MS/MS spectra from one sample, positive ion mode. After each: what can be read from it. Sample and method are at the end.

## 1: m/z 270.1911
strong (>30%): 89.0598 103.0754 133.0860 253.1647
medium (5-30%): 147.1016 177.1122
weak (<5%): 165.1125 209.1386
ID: C11H24O6, seen as [M+NH4]+; assigned to 2,5,8,11,14-Pentaoxahexadecan-16-ol, COCCOCCOCCOCCOCCO. RT = 3.3 min.
Candidates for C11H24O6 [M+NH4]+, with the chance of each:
  0.95 2,5,8,11,14-Pentaoxahexadecan-16-ol, COCCOCCOCCOCCOCCO
  0.05 not listed
Peak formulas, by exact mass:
  89.0598 C4H9O2+ loss of C7H19NO4
  103.0754 C5H11O2+ (*CCOCCOC)
  133.0860 C6H13O3+ loss of C5H15NO3
  147.1016 C7H15O3+ (*CCOCCOCCOC)
  177.1122 C8H17O4+ loss of C3H11NO2
  253.1647 C11H25O6+ loss of NH3

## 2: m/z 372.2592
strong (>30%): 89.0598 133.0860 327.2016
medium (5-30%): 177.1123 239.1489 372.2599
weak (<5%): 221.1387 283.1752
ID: C16H38NO8+; most likely C16H34O8 as [M+NH4]+. No structure assigned. RT = 3.3 min.
Candidates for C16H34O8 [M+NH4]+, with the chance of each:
  0.20 CCOCCOCCOCCOCCOCCOCCOCCO
  0.80 not listed
Peak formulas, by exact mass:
  89.0598 C4H9O2+
  133.0860 C6H13O3+
  177.1123 C8H17O4+ loss of C8H21NO4
  239.1489 C10H23O6+ loss of C6H15NO2
  283.1752 C12H27O7+ loss of C4H11NO
  327.2016 C14H31O8+ loss of C2H7N
  372.2599 C16H38NO8+ precursor

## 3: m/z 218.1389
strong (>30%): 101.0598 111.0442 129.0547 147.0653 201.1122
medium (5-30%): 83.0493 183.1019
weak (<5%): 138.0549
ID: Ion formula C10H20NO4+; adduct and structure open. RT = 1.2 min.
Peak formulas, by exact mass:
  83.0493 C5H7O+ loss of C5H13NO3
  101.0598 C5H9O2+ loss of C5H11NO2
  111.0442 C6H7O2+ loss of C4H13NO2
  129.0547 C6H9O3+ loss of C4H11NO
  147.0653 C6H11O4+ loss of C4H9N
  183.1019 C10H15O3+ loss of H2O + NH3
  201.1122 C10H17O4+ loss of NH3

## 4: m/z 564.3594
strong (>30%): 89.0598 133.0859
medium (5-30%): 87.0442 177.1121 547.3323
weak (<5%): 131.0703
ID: Putatively dodecaethylene glycol (C24H50O13, [M+NH4]+): OCCOCCOCCOCCOCCOCCOCCOCCOCCOCCOCCOCCO. RT = 4.5 min.
Peak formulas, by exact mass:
  87.0442 C4H7O2+
  89.0598 C4H9O2+ (*CCOCCO)
  131.0703 C6H11O3+
  133.0859 C6H13O3+ (*CCOCCOCCO)
  177.1121 C8H17O4+ (*CCOCCOCCOCCO)
  547.3323 C24H51O13+ loss of NH3

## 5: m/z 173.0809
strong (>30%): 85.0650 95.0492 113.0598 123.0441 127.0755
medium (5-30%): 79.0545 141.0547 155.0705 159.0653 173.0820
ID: Ion formula C8H13O4+; adduct and structure open. RT = 3.7 min.
Peak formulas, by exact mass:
  79.0545 C6H7+ loss of C2H6O4
  85.0650 C5H9O+ loss of C3H4O3
  95.0492 C6H7O+ loss of C2H6O3
  113.0598 C6H9O2+ loss of C2H4O2
  123.0441 C7H7O2+ loss of CH6O2
  127.0755 C7H11O2+ loss of CH2O2
  141.0547 C7H9O3+ loss of CH4O
  155.0705 C8H11O3+ loss of H2O
  159.0653 C7H11O4+ loss of CH2
  173.0820 C8H13O4+ precursor

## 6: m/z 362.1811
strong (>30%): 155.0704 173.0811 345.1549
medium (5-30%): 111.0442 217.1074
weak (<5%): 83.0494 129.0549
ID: C16H28NO8+; most likely C16H24O8 as [M+NH4]+. No structure assigned. Likely class: Carboxylic acids and derivatives. RT = 1.0 min.
Candidates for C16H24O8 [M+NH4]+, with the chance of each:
  0.44 1,4,11,14-tetraoxacycloicosane-5,10,15,20-tetrone, O=C1CCCCC(=O)OCCOC(=O)CCCCC(=O)OCCO1
  0.03 1,6,11,16-tetraoxacycloicosane-2,5,12,15-tetrone, O=C1CCC(=O)OCCCCOC(=O)CCC(=O)OCCCCO1
  0.53 not listed
Peak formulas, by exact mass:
  111.0442 C6H7O2+
  129.0549 C6H9O3+
  155.0704 C8H11O3+
  173.0811 C8H13O4+ loss of C8H15NO4
  217.1074 C10H17O5+ loss of C6H11NO3
  345.1549 C16H25O8+ loss of NH3

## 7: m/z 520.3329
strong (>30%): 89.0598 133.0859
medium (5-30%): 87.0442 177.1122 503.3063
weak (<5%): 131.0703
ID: C22H46O12, seen as [M+NH4]+. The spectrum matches undecaethylene glycol, OCCOCCOCCOCCOCCOCCOCCOCCOCCOCCOCCO (MSI level 2). RT = 4.2 min.
Peak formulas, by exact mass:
  87.0442 C4H7O2+
  89.0598 C4H9O2+ (*CCOCCO)
  131.0703 C6H11O3+
  133.0859 C6H13O3+ (*CCOCCOCCO)
  177.1122 C8H17O4+ (*CCOCCOCCOCCO)
  503.3063 C22H47O12+ loss of NH3

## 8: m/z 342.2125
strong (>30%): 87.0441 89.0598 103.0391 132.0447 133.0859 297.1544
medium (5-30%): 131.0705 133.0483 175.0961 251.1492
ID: Ion formula C14H32NO8+; adduct and structure open. RT = 3.0 min.
Peak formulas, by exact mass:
  87.0441 C4H7O2+
  89.0598 C4H9O2+
  103.0391 C4H7O3+
  131.0705 C6H11O3+
  133.0859 C6H13O3+
  175.0961 C8H15O4+ loss of C6H17NO4
  251.1492 C11H23O6+ loss of C3H9NO2
  297.1544 C12H25O8+ loss of C2H7N

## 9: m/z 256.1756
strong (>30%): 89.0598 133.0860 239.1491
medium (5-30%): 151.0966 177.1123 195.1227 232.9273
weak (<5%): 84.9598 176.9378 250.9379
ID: C10H22O6, seen as [M+NH4]+; assigned to pentaethylene glycol, OCCOCCOCCOCCOCCO. Likely class: Organooxygen compounds. RT = 1.8 min.
Candidates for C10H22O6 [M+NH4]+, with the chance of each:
  0.91 pentaethylene glycol, OCCOCCOCCOCCOCCO
  0.09 not listed
Peak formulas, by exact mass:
  89.0598 C4H9O2+ (*CCOCCO)
  133.0860 C6H13O3+ (*CCOCCOCCO)
  151.0966 C6H15O4+ (*OCCOCCOCCO)
  177.1123 C8H17O4+ (*CCOCCOCCOCCO)
  195.1227 C8H19O5+ (*OCCOCCOCCOCCO)
  239.1491 C10H23O6+ loss of NH3

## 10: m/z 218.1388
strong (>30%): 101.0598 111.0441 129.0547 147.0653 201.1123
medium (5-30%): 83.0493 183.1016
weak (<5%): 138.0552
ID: Ion formula C10H20NO4+; adduct and structure open. RT = 1.6 min.
Peak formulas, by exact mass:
  83.0493 C5H7O+ loss of C5H13NO3
  101.0598 C5H9O2+ loss of C5H11NO2
  111.0441 C6H7O2+ loss of C4H13NO2
  129.0547 C6H9O3+ loss of C4H11NO
  147.0653 C6H11O4+ loss of C4H9N
  183.1016 C10H15O3+ loss of H2O + NH3
  201.1123 C10H17O4+ loss of NH3

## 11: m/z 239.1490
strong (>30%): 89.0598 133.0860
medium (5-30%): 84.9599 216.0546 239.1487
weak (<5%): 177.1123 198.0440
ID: Ion formula C10H23O6+; adduct and structure open. Possibly formed in the source. RT = 2.6 min.
Peak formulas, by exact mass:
  89.0598 C4H9O2+ loss of C6H14O4
  133.0860 C6H13O3+ loss of C4H10O3
  239.1487 C10H23O6+ precursor

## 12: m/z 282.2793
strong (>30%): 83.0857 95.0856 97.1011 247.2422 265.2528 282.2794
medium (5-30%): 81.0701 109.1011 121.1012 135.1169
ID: Lipid FA 18:1 amide (C18H35NO, [M+H]+), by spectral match. RT = 2.3 min.
Peak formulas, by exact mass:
  81.0701 C6H9+
  83.0857 C6H11+ loss of C12H25NO
  95.0856 C7H11+ loss of C11H25NO
  97.1011 C7H13+ loss of C11H23NO
  109.1011 C8H13+ loss of C10H23NO
  121.1012 C9H13+ loss of C9H23NO
  135.1169 C10H15+ loss of C8H21NO
  247.2422 C18H31+ loss of H2O + NH3
  265.2528 C18H33O+ loss of NH3
  282.2794 C18H36NO+ precursor

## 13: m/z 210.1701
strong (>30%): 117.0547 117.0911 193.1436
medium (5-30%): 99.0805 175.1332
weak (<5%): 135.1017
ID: C9H24NO4+; most likely C9H20O4 as [M+NH4]+. No structure assigned. RT = 3.4 min.
Peak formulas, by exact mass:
  99.0805 C6H11O+ loss of C3H13NO3
  117.0911 C6H13O2+ loss of C3H11NO2
  135.1017 C6H15O3+ loss of C3H9NO
  175.1332 C9H19O3+ loss of H2O + NH3
  193.1436 C9H21O4+ loss of NH3

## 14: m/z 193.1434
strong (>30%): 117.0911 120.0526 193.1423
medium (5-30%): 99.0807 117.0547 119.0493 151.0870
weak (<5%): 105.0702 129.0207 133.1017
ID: C9H21O4+; most likely C9H20O4 as [M+H]+. No structure assigned. RT = 3.4 min.
Candidates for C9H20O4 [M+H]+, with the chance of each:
  0.06 3-[3-(3-hydroxypropoxy)propoxy]propan-1-ol, OCCCOCCCOCCCO
  0.06 1-[2-(2-hydroxypropoxy)propoxy]propan-2-ol, CC(O)COCC(C)OCC(C)O
  0.04 2-[2-(2-hydroxypropoxy)propoxy]propan-1-ol, CC(O)COC(C)COC(C)CO
  0.04 2-[1-(2-hydroxypropoxy)propan-2-yloxy]propan-1-ol, CC(O)COCC(C)OC(C)CO
  0.80 not listed
Peak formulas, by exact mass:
  99.0807 C6H11O+ loss of C3H10O3
  105.0702 C8H9+ loss of CH12O4
  117.0911 C6H13O2+ loss of C3H8O2
  193.1423 C9H21O4+ precursor

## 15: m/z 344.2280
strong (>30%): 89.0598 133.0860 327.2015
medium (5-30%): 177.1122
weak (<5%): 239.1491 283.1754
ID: C14H30O8, seen as [M+NH4]+; assigned to heptaethylene glycol, OCCOCCOCCOCCOCCOCCOCCO. RT = 3.0 min.
Candidates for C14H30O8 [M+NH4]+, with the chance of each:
  0.96 heptaethylene glycol, OCCOCCOCCOCCOCCOCCOCCO
  0.04 not listed
Peak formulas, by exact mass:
  89.0598 C4H9O2+ (*CCOCCO)
  133.0860 C6H13O3+ (*CCOCCOCCO)
  177.1122 C8H17O4+ (*CCOCCOCCOCCO)
  327.2015 C14H31O8+ loss of NH3

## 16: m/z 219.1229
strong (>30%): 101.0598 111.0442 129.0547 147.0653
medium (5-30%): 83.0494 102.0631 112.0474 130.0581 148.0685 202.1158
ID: C10H19O5+; most likely C10H18O5 as [M+H]+. No structure assigned. RT = 1.4 min.
Candidates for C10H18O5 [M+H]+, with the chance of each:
  0.07 6-(2-hydroxybutoxy)-6-oxohexanoic acid, CCC(O)COC(=O)CCCCC(=O)O
  0.06 6-(3-hydroxybutoxy)-6-oxohexanoic acid, CC(O)CCOC(=O)CCCCC(=O)O
  0.05 AA-BD linear, O=C(O)CCCCC(=O)OCCCCO
  0.82 not listed
Peak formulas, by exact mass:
  83.0494 C5H7O+ loss of C5H12O4
  101.0598 C5H9O2+ loss of C5H10O3
  111.0442 C6H7O2+ loss of C4H12O3
  129.0547 C6H9O3+ loss of C4H10O2
  147.0653 C6H11O4+ loss of C4H8O

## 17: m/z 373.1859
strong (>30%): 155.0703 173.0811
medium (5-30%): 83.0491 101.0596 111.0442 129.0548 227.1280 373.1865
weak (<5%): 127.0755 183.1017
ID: Ion formula C18H29O8+; adduct and structure open. RT = 2.0 min.
Peak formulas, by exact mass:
  83.0491 C5H7O+
  101.0596 C5H9O2+
  111.0442 C6H7O2+
  129.0548 C6H9O3+
  155.0703 C8H11O3+
  173.0811 C8H13O4+
  183.1017 C10H15O3+ loss of C8H14O5
  227.1280 C12H19O4+ loss of C6H10O4
  373.1865 C18H29O8+ precursor

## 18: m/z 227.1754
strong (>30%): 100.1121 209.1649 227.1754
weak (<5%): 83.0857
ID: Ion formula C12H23N2O2+; adduct and structure open. RT = 2.8 min.
Peak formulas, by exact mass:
  83.0857 C6H11+ loss of C6H12N2O2
  100.1121 C6H14N+ loss of C6H9NO2
  209.1649 C12H21N2O+ loss of H2O
  227.1754 C12H23N2O2+ precursor

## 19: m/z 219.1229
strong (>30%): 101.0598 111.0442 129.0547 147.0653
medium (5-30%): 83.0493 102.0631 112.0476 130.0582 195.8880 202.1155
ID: C10H19O5+; most likely C10H18O5 as [M+H]+. No structure assigned. RT = 0.9 min.
Candidates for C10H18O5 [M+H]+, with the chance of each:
  0.07 6-(2-hydroxybutoxy)-6-oxohexanoic acid, CCC(O)COC(=O)CCCCC(=O)O
  0.06 6-(3-hydroxybutoxy)-6-oxohexanoic acid, CC(O)CCOC(=O)CCCCC(=O)O
  0.05 AA-BD linear, O=C(O)CCCCC(=O)OCCCCO
  0.82 not listed
Peak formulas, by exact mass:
  83.0493 C5H7O+ loss of C5H12O4
  101.0598 C5H9O2+ loss of C5H10O3
  111.0442 C6H7O2+ loss of C4H12O3
  129.0547 C6H9O3+ loss of C4H10O2
  147.0653 C6H11O4+ loss of C4H8O

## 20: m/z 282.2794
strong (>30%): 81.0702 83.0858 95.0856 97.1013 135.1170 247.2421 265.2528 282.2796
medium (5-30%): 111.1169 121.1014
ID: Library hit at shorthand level: FA 18:1 amide | C18H35NO | [M+H]+. RT = 1.4 min.
Peak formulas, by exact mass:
  81.0702 C6H9+
  83.0858 C6H11+ loss of C12H25NO
  95.0856 C7H11+ loss of C11H25NO
  97.1013 C7H13+ loss of C11H23NO
  111.1169 C8H15+ loss of C10H21NO
  121.1014 C9H13+ loss of C9H23NO
  135.1170 C10H15+ loss of C8H21NO
  247.2421 C18H31+ loss of H2O + NH3
  265.2528 C18H33O+ loss of NH3
  282.2796 C18H36NO+ precursor

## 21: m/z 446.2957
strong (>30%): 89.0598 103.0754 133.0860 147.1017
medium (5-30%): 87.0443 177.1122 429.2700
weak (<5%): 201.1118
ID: C19H44NO10+; most likely C19H40O10 as [M+NH4]+. No structure assigned. RT = 4.5 min.
Candidates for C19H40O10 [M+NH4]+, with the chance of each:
  0.50 nonaethylene glycol monomethyl ether, COCCOCCOCCOCCOCCOCCOCCOCCOCCO
  0.50 not listed
Peak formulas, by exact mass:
  87.0443 C4H7O2+
  89.0598 C4H9O2+
  103.0754 C5H11O2+
  133.0860 C6H13O3+
  147.1017 C7H15O3+
  177.1122 C8H17O4+
  429.2700 C19H41O10+ loss of NH3

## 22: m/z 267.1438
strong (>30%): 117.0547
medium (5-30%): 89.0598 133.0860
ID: Ion formula C11H23O7+; adduct and structure open. Likely class: Carboxylic acids and derivatives. RT = 3.3 min.
Peak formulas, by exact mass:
  89.0598 C4H9O2+ loss of C7H14O5
  117.0547 C5H9O3+ loss of C6H14O4
  133.0860 C6H13O3+ loss of C5H10O4

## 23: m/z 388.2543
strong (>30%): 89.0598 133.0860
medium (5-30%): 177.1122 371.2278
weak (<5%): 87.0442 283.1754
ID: C16H34O9, seen as [M+NH4]+; assigned to Octaethylene glycol, OCCOCCOCCOCCOCCOCCOCCOCCO. Likely class: Organooxygen compounds. RT = 3.6 min.
Candidates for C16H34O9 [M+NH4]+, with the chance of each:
  0.91 Octaethylene glycol, OCCOCCOCCOCCOCCOCCOCCOCCO
  0.09 not listed
Peak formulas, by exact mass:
  89.0598 C4H9O2+ (*CCOCCO)
  133.0860 C6H13O3+ (*CCOCCOCCO)
  177.1122 C8H17O4+ (*CCOCCOCCOCCO)
  371.2278 C16H35O9+ loss of NH3

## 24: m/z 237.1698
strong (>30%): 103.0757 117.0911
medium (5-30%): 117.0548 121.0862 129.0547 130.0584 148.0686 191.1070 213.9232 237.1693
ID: C11H25O5+; most likely C11H24O5 as [M+H]+. No structure assigned. RT = 3.9 min.
Peak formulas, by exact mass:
  103.0757 C5H11O2+ loss of C6H14O3
  117.0548 C5H9O3+ loss of C6H16O2
  117.0911 C6H13O2+ loss of C5H12O3
  121.0862 C5H13O3+ loss of C6H12O2
  129.0547 C6H9O3+ loss of C5H16O2
  237.1693 C11H25O5+ precursor

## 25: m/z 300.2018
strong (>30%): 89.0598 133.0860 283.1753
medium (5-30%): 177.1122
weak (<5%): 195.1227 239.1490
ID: C12H26O7, seen as [M+NH4]+; assigned to Hexaethylene glycol, OCCOCCOCCOCCOCCOCCO. RT = 2.6 min.
Candidates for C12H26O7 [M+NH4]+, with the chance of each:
  0.95 Hexaethylene glycol, OCCOCCOCCOCCOCCOCCO
  0.05 not listed
Peak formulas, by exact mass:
  89.0598 C4H9O2+ (*CCOCCO)
  133.0860 C6H13O3+ (*CCOCCOCCO)
  195.1227 C8H19O5+ (*OCCOCCOCCOCCO)
  283.1753 C12H27O7+ loss of NH3

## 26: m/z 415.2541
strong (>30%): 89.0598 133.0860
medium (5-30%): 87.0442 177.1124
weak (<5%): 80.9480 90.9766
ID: C18H38O10, seen as [M+H]+; assigned to Nonaethylene glycol, OCCOCCOCCOCCOCCOCCOCCOCCOCCO. RT = 3.9 min.
Candidates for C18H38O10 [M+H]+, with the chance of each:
  0.92 Nonaethylene glycol, OCCOCCOCCOCCOCCOCCOCCOCCOCCO
  0.08 not listed
Peak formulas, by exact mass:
  87.0442 C4H7O2+
  89.0598 C4H9O2+ (*CCOCCO)
  133.0860 C6H13O3+ (*CCOCCOCCO)
  177.1124 C8H17O4+ (*CCOCCOCCOCCO)

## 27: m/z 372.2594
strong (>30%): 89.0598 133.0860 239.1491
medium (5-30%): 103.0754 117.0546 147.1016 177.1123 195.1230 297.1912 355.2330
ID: C16H38NO8+; most likely C16H34O8 as [M+NH4]+. No structure assigned. RT = 4.3 min.
Candidates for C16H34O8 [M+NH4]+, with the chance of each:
  0.10 CC(CO)OCC(C)OCCOCCOCCOCCOCCO (in silico)
  0.06 CC(O)COC(C)COCCOCCOCCOCCOCCO (in silico)
  0.84 not listed
Peak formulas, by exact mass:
  89.0598 C4H9O2+
  103.0754 C5H11O2+
  117.0546 C5H9O3+
  133.0860 C6H13O3+
  147.1016 C7H15O3+
  177.1123 C8H17O4+ loss of C8H21NO4
  195.1230 C8H19O5+ loss of C8H19NO3
  239.1491 C10H23O6+ loss of C6H15NO2
  297.1912 C13H29O7+ loss of C3H9NO
  355.2330 C16H35O8+ loss of NH3

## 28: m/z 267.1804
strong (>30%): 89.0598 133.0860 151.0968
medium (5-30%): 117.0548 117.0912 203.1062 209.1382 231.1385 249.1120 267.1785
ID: C12H27O6+; most likely C12H26O6 as [M+H]+. No structure assigned. RT = 3.7 min.
Peak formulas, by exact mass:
  89.0598 C4H9O2+ loss of C8H18O4
  117.0548 C5H9O3+ loss of C7H18O3
  117.0912 C6H13O2+ loss of C6H14O4
  133.0860 C6H13O3+ loss of C6H14O3
  151.0968 C6H15O4+ loss of C6H12O2
  209.1382 C9H21O5+ loss of C3H6O
  267.1785 C12H27O6+ precursor

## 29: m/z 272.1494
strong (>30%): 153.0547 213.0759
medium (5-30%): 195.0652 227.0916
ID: Ion formula C13H22NO5+; adduct and structure open. RT = 4.3 min.
Peak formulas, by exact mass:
  153.0547 C8H9O3+ loss of C5H13NO2
  195.0652 C10H11O4+ loss of C3H11NO
  213.0759 C10H13O5+ loss of C3H9N
  227.0916 C11H15O5+ loss of C2H7N

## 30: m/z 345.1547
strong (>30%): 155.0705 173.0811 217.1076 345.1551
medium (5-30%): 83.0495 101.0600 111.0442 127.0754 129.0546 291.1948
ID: Ion formula C16H25O8+; adduct and structure open. RT = 0.9 min.
Peak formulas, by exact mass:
  83.0495 C5H7O+
  101.0600 C5H9O2+
  111.0442 C6H7O2+
  127.0754 C7H11O2+
  129.0546 C6H9O3+
  155.0705 C8H11O3+ loss of C8H14O5
  173.0811 C8H13O4+ loss of C8H12O4
  217.1076 C10H17O5+ loss of C6H8O3
  345.1551 C16H25O8+ precursor

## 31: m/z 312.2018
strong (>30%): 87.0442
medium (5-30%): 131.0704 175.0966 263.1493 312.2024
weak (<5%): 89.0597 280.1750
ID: C13H30NO7+; most likely C13H26O7 as [M+NH4]+. No structure assigned. Likely class: Organooxygen compounds. RT = 3.9 min.
Candidates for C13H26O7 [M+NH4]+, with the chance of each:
  0.18 COCCOCCOCCOCCOCCOC(C)=O
  0.07 2-methoxy-1,4,7,10,13,16-hexaoxacyclooctadecane, COC1COCCOCCOCCOCCOCCO1
  0.03 COCCOCCOCCOCCOCCOCC=O
  0.72 not listed
Peak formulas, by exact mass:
  87.0442 C4H7O2+
  89.0597 C4H9O2+
  131.0704 C6H11O3+ loss of C7H19NO4
  263.1493 C12H23O6+ loss of CH7NO
  280.1750 C12H26NO6+ loss of CH4O
  312.2024 C13H30NO7+ precursor

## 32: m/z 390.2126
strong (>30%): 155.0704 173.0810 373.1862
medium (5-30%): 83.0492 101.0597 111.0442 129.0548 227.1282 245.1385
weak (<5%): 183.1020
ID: C18H32NO8+; most likely C18H28O8 as [M+NH4]+. No structure assigned. Likely class: Carboxylic acids and derivatives. RT = 1.2 min.
Candidates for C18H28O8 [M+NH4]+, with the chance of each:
  0.11 O=C1CCCCC(=O)OCCOC(=O)CCCCC(=O)OCCCCO1 (in silico)
  0.89 not listed
Peak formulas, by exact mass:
  83.0492 C5H7O+
  101.0597 C5H9O2+
  111.0442 C6H7O2+
  129.0548 C6H9O3+
  155.0704 C8H11O3+
  173.0810 C8H13O4+
  183.1020 C10H15O3+
  227.1282 C12H19O4+ loss of C6H13NO4
  245.1385 C12H21O5+ loss of C6H11NO3
  373.1862 C18H29O8+ loss of NH3

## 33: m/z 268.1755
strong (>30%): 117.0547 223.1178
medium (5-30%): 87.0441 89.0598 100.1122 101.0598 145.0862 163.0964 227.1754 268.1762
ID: Ion formula C11H26NO6+; adduct and structure open. Likely class: Carboxylic acids and derivatives. RT = 2.9 min.
Peak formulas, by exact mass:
  87.0441 C4H7O2+ loss of C7H19NO4
  89.0598 C4H9O2+ loss of C7H17NO4
  101.0598 C5H9O2+ loss of C6H17NO4
  117.0547 C5H9O3+ loss of C6H17NO3
  145.0862 C7H13O3+ loss of C4H13NO3
  163.0964 C7H15O4+ loss of C4H11NO2
  223.1178 C9H19O6+ loss of C2H7N
  268.1762 C11H26NO6+ precursor

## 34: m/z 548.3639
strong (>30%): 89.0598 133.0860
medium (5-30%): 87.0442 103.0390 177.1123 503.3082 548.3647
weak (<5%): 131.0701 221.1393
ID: C24H54NO12+; most likely C24H50O12 as [M+NH4]+. No structure assigned. RT = 4.3 min.
Candidates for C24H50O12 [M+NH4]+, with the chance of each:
  0.13 CCOCCOCCOCCOCCOCCOCCOCCOCCOCCOCCOCCO (in silico)
  0.87 not listed
Peak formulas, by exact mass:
  87.0442 C4H7O2+
  89.0598 C4H9O2+
  103.0390 C4H7O3+
  131.0701 C6H11O3+
  133.0860 C6H13O3+
  177.1123 C8H17O4+
  548.3647 C24H54NO12+ precursor

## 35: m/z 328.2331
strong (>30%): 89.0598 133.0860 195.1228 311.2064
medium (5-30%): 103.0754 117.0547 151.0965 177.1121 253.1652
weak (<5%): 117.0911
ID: C14H34NO7+; most likely C14H30O7 as [M+NH4]+. No structure assigned. RT = 3.9 min.
Candidates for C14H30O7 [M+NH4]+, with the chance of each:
  0.10 OCCCOCCOCCOCCOCCOCCCO
  0.05 OCCCOCCCOCCOCCOCCOCCO (in silico)
  0.04 CC(O)COC(C)COCCOCCOCCOCCO (in silico)
  0.81 not listed
Peak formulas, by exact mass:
  89.0598 C4H9O2+
  103.0754 C5H11O2+
  117.0547 C5H9O3+
  117.0911 C6H13O2+
  133.0860 C6H13O3+ loss of C8H21NO4
  151.0965 C6H15O4+ loss of C8H19NO3
  177.1121 C8H17O4+ loss of C6H17NO3
  195.1228 C8H19O5+ loss of C6H15NO2
  253.1652 C11H25O6+ loss of C3H9NO
  311.2064 C14H31O7+ loss of NH3

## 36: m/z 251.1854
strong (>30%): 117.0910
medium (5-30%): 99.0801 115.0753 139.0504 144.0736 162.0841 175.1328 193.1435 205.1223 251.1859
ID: C12H27O5+; most likely C12H26O5 as [M+H]+. No structure assigned. RT = 4.5 min.
Candidates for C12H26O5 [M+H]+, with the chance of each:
  0.16 Tetrapropylene glycol, CC(O)COC(C)COC(C)COC(C)CO
  0.07 3-[3-[3-(3-hydroxypropoxy)propoxy]propoxy]propan-1-ol, OCCCOCCCOCCCOCCCO
  0.06 CC(O)COC(C)COCC(C)OCC(C)O
  0.04 CC(O)COCC(C)OC(C)COCC(C)O
  0.67 not listed
Peak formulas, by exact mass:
  99.0801 C6H11O+ loss of C6H16O4
  115.0753 C6H11O2+ loss of C6H16O3
  117.0910 C6H13O2+ loss of C6H14O3
  175.1328 C9H19O3+ loss of C3H8O2
  193.1435 C9H21O4+ loss of C3H6O
  251.1859 C12H27O5+ precursor

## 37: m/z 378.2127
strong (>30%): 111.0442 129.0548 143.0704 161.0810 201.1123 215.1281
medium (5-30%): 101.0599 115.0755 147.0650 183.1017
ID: C17H32NO8+; most likely C17H28O8 as [M+NH4]+. No structure assigned. Likely class: Carboxylic acids and derivatives. RT = 1.4 min.
Candidates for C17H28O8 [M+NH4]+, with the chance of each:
  0.07 COC(=O)CCCCC(=O)OCCCCOC(=O)CCCCC(=O)O (in silico)
  0.04 O=C(O)CCCCCC(=O)OCCCCOC(=O)CCCCC(=O)O (in silico)
  0.89 not listed
Peak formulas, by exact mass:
  101.0599 C5H9O2+
  111.0442 C6H7O2+
  115.0755 C6H11O2+
  129.0548 C6H9O3+
  143.0704 C7H11O3+
  147.0650 C6H11O4+
  161.0810 C7H13O4+
  183.1017 C10H15O3+ loss of C7H17NO5
  201.1123 C10H17O4+ loss of C7H15NO4
  215.1281 C11H19O4+ loss of C6H13NO4

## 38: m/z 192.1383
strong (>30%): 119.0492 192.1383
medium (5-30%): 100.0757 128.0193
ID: Ion formula C12H18NO+; adduct and structure open. Likely class: Benzene and substituted derivatives. RT = 4.4 min.
Peak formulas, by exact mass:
  100.0757 C5H10NO+ loss of C7H8
  119.0492 C8H7O+ loss of C4H11N
  192.1383 C12H18NO+ precursor

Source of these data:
Source given for the study: environmental samples
Mass spectrometer: Q Exactive
Study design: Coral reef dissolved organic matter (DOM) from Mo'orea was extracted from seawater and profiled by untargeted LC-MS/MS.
Method: Q Exactive LC-MS/MS, PPL extract
Setting: coral reef, Mo'orea
Material: seawater DOM (PPL extract)
Dataset: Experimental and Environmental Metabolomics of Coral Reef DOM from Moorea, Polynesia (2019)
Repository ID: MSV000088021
